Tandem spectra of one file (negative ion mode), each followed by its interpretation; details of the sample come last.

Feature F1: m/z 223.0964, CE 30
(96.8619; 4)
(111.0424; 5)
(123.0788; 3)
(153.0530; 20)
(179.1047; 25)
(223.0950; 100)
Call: Ion formula C12H15O4-; adduct and structure open.
Fragment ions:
  223.0950 C12H15O4- (precursor)
  179.1047 C11H15O2- loss of CO2
  153.0530 C8H9O3- loss of C4H6O

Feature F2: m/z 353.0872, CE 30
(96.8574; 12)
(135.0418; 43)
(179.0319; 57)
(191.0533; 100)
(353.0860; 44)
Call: Ion formula C16H17O9-; adduct and structure open. Possibly formed in the source.
Fragment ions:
  353.0860 C16H17O9- (precursor)
  191.0533 C7H11O6-
  179.0319 C9H7O4-

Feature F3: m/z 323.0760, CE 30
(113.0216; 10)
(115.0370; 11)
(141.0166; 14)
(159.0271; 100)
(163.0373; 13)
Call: Ion formula C15H15O8-; adduct and structure open.
Fragment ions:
  163.0373 C9H7O3-
  159.0271 C6H7O5-

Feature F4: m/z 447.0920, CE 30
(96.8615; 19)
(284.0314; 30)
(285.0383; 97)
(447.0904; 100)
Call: Ion C21H19O11-, likely [M-H]- of C21H20O11; structure open. Class: Flavonoids.
Structure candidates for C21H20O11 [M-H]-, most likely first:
  Luteolin-7-glucoside, O=c1cc(-c2ccc(O)c(O)c2)oc2cc(OC3OC(CO)C(O)C(O)C3O)cc(O)c12 32%
  Kaempferol-3-O-glucoside, O=c1c(OC2OC(CO)C(O)C(O)C2O)c(-c2ccc(O)cc2)oc2cc(O)cc(O)c12 9%
  Cyanidin 3-Galactoside, [O-]c1cc(-c2[o+]c3cc(O)cc(O)c3cc2OC2OC(CO)C(O)C(O)C2O)ccc1O 8%
  O=c1c(OC2OC(CO)C(O)C(O)C2O)c(-c2cccc(O)c2)oc2cc(O)cc(O)c12 4%
  O=c1c(O)c(-c2ccccc2)oc2cc(OC3OC(CO)C(O)C(O)C3O)c(O)c(O)c12 4%
  something else 43%
Fragment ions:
  447.0904 C21H19O11- (precursor)
  285.0383 C15H9O6-
  284.0314 C15H8O6-•

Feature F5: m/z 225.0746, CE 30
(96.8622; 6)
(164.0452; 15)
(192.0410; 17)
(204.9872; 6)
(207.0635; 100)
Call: Ion C11H13O5-, likely [M-H]- of C11H14O5; structure open.
Structure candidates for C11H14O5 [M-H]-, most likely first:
  Madisone, COc1cc(O)c(CCO)c(O)c1C(C)=O 13%
  something else 87%
Fragment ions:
  207.0635 C11H11O4- loss of H2O
  192.0410 C10H8O4-•
  164.0452 C9H8O3-•

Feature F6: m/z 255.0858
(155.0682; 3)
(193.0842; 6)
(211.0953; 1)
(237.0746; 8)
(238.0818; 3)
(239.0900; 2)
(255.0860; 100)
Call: Ion C12H15O6-, likely [M-H]- of C12H16O6; structure open.
Fragment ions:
  255.0860 C12H15O6- (precursor)
  238.0818 C12H14O5-•
  237.0746 C12H13O5- loss of H2O
  211.0953 C11H15O4- loss of CO2
  193.0842 C11H13O3- loss of CH2O3

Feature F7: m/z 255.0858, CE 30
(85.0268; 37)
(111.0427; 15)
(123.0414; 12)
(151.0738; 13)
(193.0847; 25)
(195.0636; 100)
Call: Ion formula C12H15O6-; adduct and structure open.
Fragment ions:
  195.0636 C10H11O4- loss of C2H4O2
  193.0847 C11H13O3- loss of CH2O3
  151.0738 C9H11O2-

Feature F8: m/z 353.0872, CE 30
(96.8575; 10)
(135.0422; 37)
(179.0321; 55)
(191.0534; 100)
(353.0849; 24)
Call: Ion formula C16H17O9-; adduct and structure open. Possibly formed in the source.
Fragment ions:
  353.0849 C16H17O9- (precursor)
  191.0534 C7H11O6-
  179.0321 C9H7O4-
